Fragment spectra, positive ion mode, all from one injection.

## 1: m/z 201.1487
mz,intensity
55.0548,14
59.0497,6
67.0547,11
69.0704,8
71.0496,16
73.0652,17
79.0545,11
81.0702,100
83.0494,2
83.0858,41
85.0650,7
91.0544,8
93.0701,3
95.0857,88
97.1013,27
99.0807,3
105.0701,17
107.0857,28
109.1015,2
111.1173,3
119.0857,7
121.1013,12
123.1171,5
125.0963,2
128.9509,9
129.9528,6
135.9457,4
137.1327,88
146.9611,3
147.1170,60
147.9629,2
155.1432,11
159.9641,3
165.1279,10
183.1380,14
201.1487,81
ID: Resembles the [M+H-H2O]+ spectrum of Brassylic acid (O=C(O)CCCCCCCCCCCC(=O)O, m/z 227.1642); the precursor differs by -C2H2. (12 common, 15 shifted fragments) Ion formula C11H21O3+. Treat the relationship as a lead only. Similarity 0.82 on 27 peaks. tR 7.8 min.
Peak assignments: 55.0548 = C4H7+ (C7H14O3 lost); 59.0497 = C3H7O+ (C8H14O2 lost); 67.0547 = C5H7+ (C6H14O3 lost); 69.0704 = C5H9+ (C6H12O3 lost); 71.0496 = C4H7O+ (C7H14O2 lost); 73.0652 = C4H9O+ (C7H12O2 lost); 79.0545 = C6H7+ (C5H14O3 lost); 81.0702 = C6H9+ (C5H12O3 lost); 83.0494 = C5H7O+ (C6H14O2 lost); 83.0858 = C6H11+ (C5H10O3 lost); 85.0650 = C5H9O+ (C6H12O2 lost); 91.0544 = C7H7+ (C4H14O3 lost); 93.0701 = C7H9+ (C4H12O3 lost); 95.0857 = C7H11+ (C4H10O3 lost); 97.1013 = C7H13+ (C4H8O3 lost); 99.0807 = C6H11O+ (C5H10O2 lost); 105.0701 = C8H9+ (C3H12O3 lost); 107.0857 = C8H11+ (C3H10O3 lost); 109.1015 = C8H13+ (C3H8O3 lost); 111.1173 = C8H15+ (C3H6O3 lost); 119.0857 = C9H11+ (C2H10O3 lost); 121.1013 = C9H13+ (C2H8O3 lost); 123.1171 = C9H15+ (C2H6O3 lost); 125.0963 = C8H13O+ (C3H8O2 lost); 137.1327 = C10H17+ (CH2O2 + H2O lost); 147.1170 = C11H15+ (3 H2O lost); 155.1432 = C10H19O+ (CH2O2 lost); 165.1279 = C11H17O+ (2 H2O lost); 183.1380 = C11H19O2+ (H2O lost); 201.1487 = C11H21O3+ (precursor)

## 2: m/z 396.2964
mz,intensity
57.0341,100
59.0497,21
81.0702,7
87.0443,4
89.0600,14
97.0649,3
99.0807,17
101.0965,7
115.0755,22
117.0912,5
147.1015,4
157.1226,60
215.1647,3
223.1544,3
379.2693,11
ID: Ion C19H42NO7+, likely [M+NH4]+ of C19H38O7; structure open. Class: Organooxygen compounds. tR 7.9 min.
Peak assignments: 57.0341 = C3H5O+; 59.0497 = C3H7O+; 81.0702 = C6H9+; 89.0600 = C4H9O2+; 99.0807 = C6H11O+; 101.0965 = C6H13O+; 115.0755 = C6H11O2+; 117.0912 = C6H13O2+; 157.1226 = C9H17O2+; 379.2693 = C19H39O7+ (NH3 lost)
Structure candidates for C19H38O7 [M+NH4]+, most likely first: C=CCOCC(C)OCC(C)OCC(C)OCC(C)OCCOCCO (in silico) 11%; C=CCOCC(C)OCC(C)OCC(C)OCC(C)OCC(O)COC (in silico) 8%; not listed 81%

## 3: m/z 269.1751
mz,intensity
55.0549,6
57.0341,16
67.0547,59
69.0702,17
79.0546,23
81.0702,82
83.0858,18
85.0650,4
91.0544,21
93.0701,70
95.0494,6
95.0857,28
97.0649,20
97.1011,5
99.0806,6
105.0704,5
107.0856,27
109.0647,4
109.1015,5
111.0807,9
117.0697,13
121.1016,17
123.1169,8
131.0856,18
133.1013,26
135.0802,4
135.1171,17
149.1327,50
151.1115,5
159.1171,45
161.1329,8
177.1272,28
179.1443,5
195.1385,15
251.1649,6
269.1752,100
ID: Ion formula C15H25O4+; adduct and structure open. tR 7.8 min.
Peak assignments: 55.0549 = C4H7+; 57.0341 = C3H5O+; 67.0547 = C5H7+; 69.0702 = C5H9+; 79.0546 = C6H7+ (C9H18O4 lost); 81.0702 = C6H9+ (C9H16O4 lost); 83.0858 = C6H11+ (C9H14O4 lost); 85.0650 = C5H9O+ (C10H16O3 lost); 91.0544 = C7H7+ (C8H18O4 lost); 93.0701 = C7H9+ (C8H16O4 lost); 95.0494 = C6H7O+ (C9H18O3 lost); 95.0857 = C7H11+ (C8H14O4 lost); 97.0649 = C6H9O+ (C9H16O3 lost); 97.1011 = C7H13+ (C8H12O4 lost); 99.0806 = C6H11O+ (C9H14O3 lost); 105.0704 = C8H9+ (C7H16O4 lost); 107.0856 = C8H11+ (C7H14O4 lost); 109.0647 = C7H9O+ (C8H16O3 lost); 109.1015 = C8H13+ (C7H12O4 lost); 111.0807 = C7H11O+ (C8H14O3 lost); 117.0697 = C9H9+ (C6H16O4 lost); 121.1016 = C9H13+ (C6H12O4 lost); 123.1169 = C9H15+ (C6H10O4 lost); 131.0856 = C10H11+ (C5H14O4 lost); 133.1013 = C10H13+ (C5H12O4 lost); 135.0802 = C9H11O+ (C6H14O3 lost); 135.1171 = C10H15+ (C5H10O4 lost); 149.1327 = C11H17+ (C4H8O4 lost); 151.1115 = C10H15O+ (C5H10O3 lost); 159.1171 = C12H15+ (C3H10O4 lost); 161.1329 = C12H17+ (C3H8O4 lost); 177.1272 = C12H17O+ (C3H8O3 lost); 179.1443 = C12H19O+ (C3H6O3 lost); 195.1385 = C12H19O2+ (C3H6O2 lost); 251.1649 = C15H23O3+ (H2O lost); 269.1752 = C15H25O4+ (precursor)

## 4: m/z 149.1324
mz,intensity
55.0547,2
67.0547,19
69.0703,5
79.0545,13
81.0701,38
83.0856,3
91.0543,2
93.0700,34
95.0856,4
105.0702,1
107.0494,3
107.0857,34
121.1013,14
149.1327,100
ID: Ion formula C11H17+; adduct and structure open. tR 7.7 min.
Peak assignments: 55.0547 = C4H7+ (C7H10 lost); 67.0547 = C5H7+ (C6H10 lost); 69.0703 = C5H9+ (C6H8 lost); 79.0545 = C6H7+ (C5H10 lost); 81.0701 = C6H9+ (C5H8 lost); 83.0856 = C6H11+ (C5H6 lost); 91.0543 = C7H7+ (C4H10 lost); 93.0700 = C7H9+ (C4H8 lost); 95.0856 = C7H11+ (C4H6 lost); 107.0857 = C8H11+ (C3H6 lost); 121.1013 = C9H13+ (C2H4 lost); 149.1327 = C11H17+ (precursor)

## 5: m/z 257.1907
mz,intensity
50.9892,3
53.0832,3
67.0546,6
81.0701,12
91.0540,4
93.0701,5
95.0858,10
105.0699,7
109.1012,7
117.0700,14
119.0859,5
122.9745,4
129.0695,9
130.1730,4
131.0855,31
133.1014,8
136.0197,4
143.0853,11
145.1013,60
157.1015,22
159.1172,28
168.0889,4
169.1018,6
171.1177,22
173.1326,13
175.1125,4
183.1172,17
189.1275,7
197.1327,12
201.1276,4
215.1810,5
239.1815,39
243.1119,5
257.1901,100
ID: Ion formula C18H25O+; adduct and structure open. tR 7.8 min.
Peak assignments: 67.0546 = C5H7+ (C13H18O lost); 81.0701 = C6H9+ (C12H16O lost); 91.0540 = C7H7+ (C11H18O lost); 93.0701 = C7H9+ (C11H16O lost); 95.0858 = C7H11+ (C11H14O lost); 105.0699 = C8H9+ (C10H16O lost); 109.1012 = C8H13+ (C10H12O lost); 117.0700 = C9H9+ (C9H16O lost); 119.0859 = C9H11+ (C9H14O lost); 129.0695 = C10H9+ (C8H16O lost); 131.0855 = C10H11+ (C8H14O lost); 133.1014 = C10H13+ (C8H12O lost); 143.0853 = C11H11+ (C7H14O lost); 145.1013 = C11H13+ (C7H12O lost); 157.1015 = C12H13+ (C6H12O lost); 159.1172 = C12H15+ (C6H10O lost); 169.1018 = C13H13+ (C5H12O lost); 171.1177 = C13H15+ (C5H10O lost); 173.1326 = C13H17+ (C5H8O lost); 175.1125 = C12H15O+ (C6H10 lost); 183.1172 = C14H15+ (C4H10O lost); 189.1275 = C13H17O+ (C5H8 lost); 197.1327 = C15H17+ (C3H8O lost); 201.1276 = C14H17O+ (C4H8 lost); 257.1901 = C18H25O+ (precursor)

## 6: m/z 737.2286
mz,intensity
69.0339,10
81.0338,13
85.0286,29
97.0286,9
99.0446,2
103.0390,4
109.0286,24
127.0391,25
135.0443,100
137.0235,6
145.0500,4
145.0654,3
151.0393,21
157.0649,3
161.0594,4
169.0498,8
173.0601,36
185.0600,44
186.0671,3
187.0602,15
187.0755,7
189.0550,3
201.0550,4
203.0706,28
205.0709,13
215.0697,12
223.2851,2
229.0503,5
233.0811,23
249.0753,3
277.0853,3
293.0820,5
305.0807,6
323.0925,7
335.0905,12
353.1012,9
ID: Ion formula C34H41O18+; adduct and structure open. Class: Lignan glycosides. tR 7.9 min.
Peak assignments: 69.0339 = C4H5O+; 81.0338 = C5H5O+; 85.0286 = C4H5O2+; 97.0286 = C5H5O2+; 103.0390 = C4H7O3+; 109.0286 = C6H5O2+; 127.0391 = C6H7O3+; 135.0443 = C8H7O2+; 137.0235 = C7H5O3+; 145.0500 = C6H9O4+; 151.0393 = C8H7O3+; 169.0498 = C8H9O4+; 173.0601 = C11H9O2+; 185.0600 = C12H9O2+; 187.0602 = C8H11O5+; 187.0755 = C12H11O2+; 203.0706 = C12H11O3+; 205.0709 = C8H13O6+; 215.0697 = C13H11O3+; 229.0503 = C13H9O4+; 233.0811 = C13H13O4+; 293.0820 = C18H13O4+; 305.0807 = C19H13O4+; 323.0925 = C19H15O5+; 353.1012 = C20H17O6+

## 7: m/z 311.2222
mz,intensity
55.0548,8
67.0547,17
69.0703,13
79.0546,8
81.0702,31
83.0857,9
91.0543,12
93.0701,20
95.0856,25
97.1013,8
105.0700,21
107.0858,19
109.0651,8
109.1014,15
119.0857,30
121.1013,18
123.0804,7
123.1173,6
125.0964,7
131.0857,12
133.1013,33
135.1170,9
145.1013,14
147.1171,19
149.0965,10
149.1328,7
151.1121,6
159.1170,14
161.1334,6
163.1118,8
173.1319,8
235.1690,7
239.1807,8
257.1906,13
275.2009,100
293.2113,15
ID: Ion formula C18H31O4+; adduct and structure open. Class: Fatty Acyls. May be an in-source fragment. tR 7.7 min.
Peak assignments: 55.0548 = C4H7+; 67.0547 = C5H7+; 69.0703 = C5H9+; 79.0546 = C6H7+; 81.0702 = C6H9+; 83.0857 = C6H11+; 91.0543 = C7H7+; 93.0701 = C7H9+; 95.0856 = C7H11+; 97.1013 = C7H13+; 105.0700 = C8H9+; 107.0858 = C8H11+; 109.0651 = C7H9O+; 109.1014 = C8H13+; 119.0857 = C9H11+ (C9H20O4 lost); 121.1013 = C9H13+ (C9H18O4 lost); 123.0804 = C8H11O+ (C10H20O3 lost); 123.1173 = C9H15+ (C9H16O4 lost); 125.0964 = C8H13O+ (C10H18O3 lost); 131.0857 = C10H11+ (C8H20O4 lost); 133.1013 = C10H13+ (C8H18O4 lost); 135.1170 = C10H15+ (C8H16O4 lost); 145.1013 = C11H13+ (C7H18O4 lost); 147.1171 = C11H15+ (C7H16O4 lost); 149.0965 = C10H13O+ (C8H18O3 lost); 149.1328 = C11H17+ (C7H14O4 lost); 151.1121 = C10H15O+ (C8H16O3 lost); 159.1170 = C12H15+ (C6H16O4 lost); 161.1334 = C12H17+ (C6H14O4 lost); 163.1118 = C11H15O+ (C7H16O3 lost); 235.1690 = C15H23O2+ (C3H8O2 lost); 239.1807 = C18H23+ (H8O4 lost); 257.1906 = C18H25O+ (3 H2O lost); 275.2009 = C18H27O2+ (2 H2O lost); 293.2113 = C18H29O3+ (H2O lost)

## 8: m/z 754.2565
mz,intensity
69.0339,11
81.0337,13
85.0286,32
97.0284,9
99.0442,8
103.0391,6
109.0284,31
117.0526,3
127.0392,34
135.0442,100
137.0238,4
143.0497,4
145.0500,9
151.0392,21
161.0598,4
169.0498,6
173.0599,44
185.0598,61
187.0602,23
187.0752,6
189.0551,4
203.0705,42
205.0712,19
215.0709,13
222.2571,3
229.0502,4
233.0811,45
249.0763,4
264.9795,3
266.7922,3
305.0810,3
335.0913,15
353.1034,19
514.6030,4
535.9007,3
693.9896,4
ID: Ion C34H44NO18+, likely [M+NH4]+ of C34H40O18; structure open. Class: Lignan glycosides. tR 7.9 min.
Peak assignments: 69.0339 = C4H5O+; 81.0337 = C5H5O+; 85.0286 = C4H5O2+; 97.0284 = C5H5O2+; 99.0442 = C5H7O2+; 103.0391 = C4H7O3+; 109.0284 = C6H5O2+; 127.0392 = C6H7O3+; 135.0442 = C8H7O2+; 137.0238 = C7H5O3+; 145.0500 = C6H9O4+; 151.0392 = C8H7O3+; 161.0598 = C10H9O2+; 169.0498 = C8H9O4+; 173.0599 = C11H9O2+; 185.0598 = C12H9O2+; 187.0602 = C8H11O5+; 187.0752 = C12H11O2+; 203.0705 = C12H11O3+; 205.0712 = C8H13O6+; 215.0709 = C13H11O3+; 229.0502 = C13H9O4+; 233.0811 = C13H13O4+; 249.0763 = C13H13O5+; 335.0913 = C20H15O5+; 353.1034 = C20H17O6+

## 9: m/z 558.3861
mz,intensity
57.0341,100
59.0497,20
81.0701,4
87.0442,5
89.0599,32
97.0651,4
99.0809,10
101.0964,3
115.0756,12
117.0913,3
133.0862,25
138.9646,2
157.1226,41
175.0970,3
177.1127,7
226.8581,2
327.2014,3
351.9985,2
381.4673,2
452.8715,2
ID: Ion C26H56NO11+, likely [M+NH4]+ of C26H52O11; structure open. Class: Organooxygen compounds. tR 7.8 min.
Peak assignments: 57.0341 = C3H5O+; 59.0497 = C3H7O+; 81.0701 = C6H9+; 87.0442 = C4H7O2+; 89.0599 = C4H9O2+; 97.0651 = C6H9O+; 99.0809 = C6H11O+; 115.0756 = C6H11O2+; 133.0862 = C6H13O3+; 157.1226 = C9H17O2+; 177.1127 = C8H17O4+
Structure candidates for C26H52O11 [M+NH4]+, most likely first: C=CCOCC(C)OCC(C)OCC(C)OCCOCCOCCOCCOCCOCCOCCO (in silico) 18%; not listed 82%

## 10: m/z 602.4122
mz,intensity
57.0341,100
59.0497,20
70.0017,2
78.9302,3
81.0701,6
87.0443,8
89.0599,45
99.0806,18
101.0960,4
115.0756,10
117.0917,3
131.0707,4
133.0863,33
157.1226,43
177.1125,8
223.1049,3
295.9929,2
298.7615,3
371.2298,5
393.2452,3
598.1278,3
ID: Ion C28H60NO12+, likely [M+NH4]+ of C28H56O12; structure open. tR 7.9 min.
Peak assignments: 57.0341 = C3H5O+; 59.0497 = C3H7O+; 81.0701 = C6H9+; 87.0443 = C4H7O2+; 89.0599 = C4H9O2+; 99.0806 = C6H11O+; 115.0756 = C6H11O2+; 131.0707 = C6H11O3+; 133.0863 = C6H13O3+; 157.1226 = C9H17O2+; 177.1125 = C8H17O4+
Structure candidates for C28H56O12 [M+NH4]+, most likely first: C=CCOCC(C)OCC(C)OCC(C)OCCOCCOCCOCCOCCOCCOCCOCCO (in silico) 16%; not listed 84%

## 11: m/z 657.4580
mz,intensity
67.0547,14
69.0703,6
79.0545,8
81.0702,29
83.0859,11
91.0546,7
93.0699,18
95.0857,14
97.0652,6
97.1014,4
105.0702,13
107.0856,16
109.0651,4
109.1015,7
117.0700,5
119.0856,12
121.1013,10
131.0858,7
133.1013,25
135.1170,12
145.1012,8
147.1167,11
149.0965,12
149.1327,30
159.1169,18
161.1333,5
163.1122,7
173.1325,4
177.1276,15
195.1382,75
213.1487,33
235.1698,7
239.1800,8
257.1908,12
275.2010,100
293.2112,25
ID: Ion formula C36H65O10+; adduct and structure open. Class: Fatty Acyls. tR 7.8 min.
Peak assignments: 67.0547 = C5H7+; 69.0703 = C5H9+; 79.0545 = C6H7+; 81.0702 = C6H9+; 83.0859 = C6H11+; 91.0546 = C7H7+; 93.0699 = C7H9+; 95.0857 = C7H11+; 97.0652 = C6H9O+; 97.1014 = C7H13+; 105.0702 = C8H9+; 107.0856 = C8H11+; 109.1015 = C8H13+; 117.0700 = C9H9+; 119.0856 = C9H11+; 121.1013 = C9H13+; 131.0858 = C10H11+; 133.1013 = C10H13+; 135.1170 = C10H15+; 145.1012 = C11H13+; 147.1167 = C11H15+; 149.0965 = C10H13O+; 149.1327 = C11H17+; 159.1169 = C12H15+; 161.1333 = C12H17+; 163.1122 = C11H15O+; 173.1325 = C13H17+; 177.1276 = C12H17O+; 195.1382 = C12H19O2+; 213.1487 = C12H21O3+; 235.1698 = C15H23O2+; 239.1800 = C18H23+; 257.1908 = C18H25O+; 275.2010 = C18H27O2+; 293.2112 = C18H29O3+

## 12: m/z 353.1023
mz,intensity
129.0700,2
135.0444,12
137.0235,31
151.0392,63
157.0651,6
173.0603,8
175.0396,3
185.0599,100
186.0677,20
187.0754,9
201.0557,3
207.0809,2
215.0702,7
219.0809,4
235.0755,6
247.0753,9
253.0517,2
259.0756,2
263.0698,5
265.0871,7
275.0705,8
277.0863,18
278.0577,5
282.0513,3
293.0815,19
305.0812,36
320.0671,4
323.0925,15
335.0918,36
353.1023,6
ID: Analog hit: Sesamin | c1cc2c(cc1C1OCC3C(c4ccc5c(c4)OCO5)OCC13)OCO2 | [M+H-H2O]+ | delta +15.9949 | +O. (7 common, 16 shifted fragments) Ion formula C20H17O6+. Treat the relationship as a lead only. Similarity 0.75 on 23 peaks. Co-elutes with scan 8, which gives this ion as a fragment: possibly formed in the source. tR 7.9 min.
Peak assignments: 129.0700 = C10H9+; 135.0444 = C8H7O2+; 151.0392 = C8H7O3+; 157.0651 = C11H9O+ (C9H8O5 lost); 173.0603 = C11H9O2+ (C9H8O4 lost); 175.0396 = C10H7O3+ (C10H10O3 lost); 185.0599 = C12H9O2+ (C8H8O4 lost); 187.0754 = C12H11O2+ (C8H6O4 lost); 201.0557 = C12H9O3+ (C8H8O3 lost); 215.0702 = C13H11O3+ (C7H6O3 lost); 219.0809 = C16H11O+ (C4H6O5 lost); 235.0755 = C16H11O2+ (C4H6O4 lost); 247.0753 = C17H11O2+ (C3H6O4 lost); 259.0756 = C18H11O2+ (C2H6O4 lost); 263.0698 = C17H11O3+ (C3H6O3 lost); 265.0871 = C17H13O3+ (C3H4O3 lost); 275.0705 = C18H11O3+ (C2H6O3 lost); 277.0863 = C18H13O3+ (C2H4O3 lost); 293.0815 = C18H13O4+ (C2H4O2 lost); 305.0812 = C19H13O4+ (CH4O2 lost); 323.0925 = C19H15O5+ (CH2O lost); 335.0918 = C20H15O5+ (H2O lost); 353.1023 = C20H17O6+ (precursor)

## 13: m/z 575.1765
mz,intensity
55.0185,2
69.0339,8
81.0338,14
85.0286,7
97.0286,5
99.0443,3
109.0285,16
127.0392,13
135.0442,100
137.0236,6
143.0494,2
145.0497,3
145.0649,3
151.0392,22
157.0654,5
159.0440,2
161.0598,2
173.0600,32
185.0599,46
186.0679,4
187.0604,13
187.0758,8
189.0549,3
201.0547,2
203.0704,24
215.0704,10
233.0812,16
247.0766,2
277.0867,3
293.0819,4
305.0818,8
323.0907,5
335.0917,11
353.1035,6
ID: Ion formula C28H31O13+; adduct and structure open. Class: Lignan glycosides. tR 7.9 min.
Peak assignments: 69.0339 = C4H5O+; 81.0338 = C5H5O+; 85.0286 = C4H5O2+; 97.0286 = C5H5O2+; 109.0285 = C6H5O2+; 127.0392 = C6H7O3+; 135.0442 = C8H7O2+; 137.0236 = C7H5O3+; 151.0392 = C8H7O3+; 157.0654 = C11H9O+; 173.0600 = C11H9O2+; 185.0599 = C12H9O2+; 187.0604 = C8H11O5+; 187.0758 = C12H11O2+; 203.0704 = C12H11O3+; 215.0704 = C13H11O3+; 233.0812 = C13H13O4+; 293.0819 = C18H13O4+; 305.0818 = C19H13O4+; 323.0907 = C19H15O5+; 335.0917 = C20H15O5+; 353.1035 = C20H17O6+

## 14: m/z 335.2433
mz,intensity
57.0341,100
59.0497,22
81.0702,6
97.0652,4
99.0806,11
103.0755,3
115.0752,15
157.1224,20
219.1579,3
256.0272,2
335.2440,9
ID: The ion is best explained as C17H35O6+. tR 7.8 min.
Peak assignments: 57.0341 = C3H5O+; 59.0497 = C3H7O+; 81.0702 = C6H9+; 99.0806 = C6H11O+; 115.0752 = C6H11O2+; 157.1224 = C9H17O2+ (C8H18O4 lost); 335.2440 = C17H35O6+ (precursor)

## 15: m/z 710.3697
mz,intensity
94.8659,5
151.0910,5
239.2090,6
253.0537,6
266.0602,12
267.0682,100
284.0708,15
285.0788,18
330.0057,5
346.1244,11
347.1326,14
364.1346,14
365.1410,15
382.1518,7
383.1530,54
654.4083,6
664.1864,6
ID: Unknown. tR 7.8 min.

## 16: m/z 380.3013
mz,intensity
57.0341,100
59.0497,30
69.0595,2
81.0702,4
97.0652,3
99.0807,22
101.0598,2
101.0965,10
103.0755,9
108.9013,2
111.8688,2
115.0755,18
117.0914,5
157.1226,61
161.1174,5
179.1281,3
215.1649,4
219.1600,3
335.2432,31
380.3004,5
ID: Tentative composition C19H42NO6+. tR 7.8 min.
Peak assignments: 57.0341 = C3H5O+; 59.0497 = C3H7O+; 99.0807 = C6H11O+; 101.0965 = C6H13O+; 103.0755 = C5H11O2+; 115.0755 = C6H11O2+; 117.0914 = C6H13O2+; 157.1226 = C9H17O2+; 161.1174 = C8H17O3+; 335.2432 = C17H35O6+ (C2H7N lost); 380.3004 = C19H42NO6+ (precursor)

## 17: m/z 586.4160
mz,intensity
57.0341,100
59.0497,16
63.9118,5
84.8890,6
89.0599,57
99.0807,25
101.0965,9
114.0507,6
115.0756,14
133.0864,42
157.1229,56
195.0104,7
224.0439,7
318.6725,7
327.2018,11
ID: Ion C28H60NO11+, likely [M+NH4]+ of C28H56O11; structure open. Class: Organooxygen compounds. tR 7.8 min.
Peak assignments: 57.0341 = C3H5O+; 59.0497 = C3H7O+; 89.0599 = C4H9O2+; 99.0807 = C6H11O+; 101.0965 = C6H13O+; 115.0756 = C6H11O2+; 133.0864 = C6H13O3+; 157.1229 = C9H17O2+; 327.2018 = C14H31O8+
Structure candidates for C28H56O11 [M+NH4]+, most likely first: C=CCOCC(C)OCC(C)OCC(C)OCC(C)OCC(C)OCCOCCOCCOCCOCCO (in silico) 16%; not listed 84%

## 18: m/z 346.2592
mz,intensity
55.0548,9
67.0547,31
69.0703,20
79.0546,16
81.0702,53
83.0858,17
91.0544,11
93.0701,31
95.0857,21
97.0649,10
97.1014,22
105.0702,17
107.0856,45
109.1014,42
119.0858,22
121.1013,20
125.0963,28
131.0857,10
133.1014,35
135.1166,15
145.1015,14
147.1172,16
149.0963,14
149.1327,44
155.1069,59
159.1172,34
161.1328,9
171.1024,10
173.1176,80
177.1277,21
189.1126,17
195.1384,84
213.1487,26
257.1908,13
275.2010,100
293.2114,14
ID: Ion C18H36NO5+, likely [M+NH4]+ of C18H32O5; structure open. Class: Fatty Acyls. tR 7.7 min.
Peak assignments: 55.0548 = C4H7+; 67.0547 = C5H7+; 69.0703 = C5H9+; 79.0546 = C6H7+; 81.0702 = C6H9+; 83.0858 = C6H11+; 91.0544 = C7H7+; 93.0701 = C7H9+; 95.0857 = C7H11+; 97.0649 = C6H9O+; 97.1014 = C7H13+; 105.0702 = C8H9+; 107.0856 = C8H11+; 109.1014 = C8H13+; 119.0858 = C9H11+; 121.1013 = C9H13+; 125.0963 = C8H13O+; 131.0857 = C10H11+; 133.1014 = C10H13+; 135.1166 = C10H15+; 145.1015 = C11H13+; 147.1172 = C11H15+ (C7H21NO5 lost); 149.0963 = C10H13O+ (C8H23NO4 lost); 149.1327 = C11H17+ (C7H19NO5 lost); 155.1069 = C9H15O2+ (C9H21NO3 lost); 159.1172 = C12H15+ (C6H21NO5 lost); 161.1328 = C12H17+ (C6H19NO5 lost); 171.1024 = C9H15O3+ (C9H21NO2 lost); 173.1176 = C9H17O3+ (C9H19NO2 lost); 177.1277 = C12H17O+ (C6H19NO4 lost); 189.1126 = C9H17O4+ (C9H19NO lost); 213.1487 = C12H21O3+ (C6H15NO2 lost); 257.1908 = C18H25O+ (H11NO4 lost); 275.2010 = C18H27O2+ (H9NO3 lost); 293.2114 = C18H29O3+ (2 H2O + NH3 lost)

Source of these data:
Mass spectrometer: Q Exactive
Study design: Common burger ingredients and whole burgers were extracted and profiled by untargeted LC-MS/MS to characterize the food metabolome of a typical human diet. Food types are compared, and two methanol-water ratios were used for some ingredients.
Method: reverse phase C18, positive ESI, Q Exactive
Material: Buns
Extract: methanol-water 1:1
Data set: Burger ingredients common human diet
Tags: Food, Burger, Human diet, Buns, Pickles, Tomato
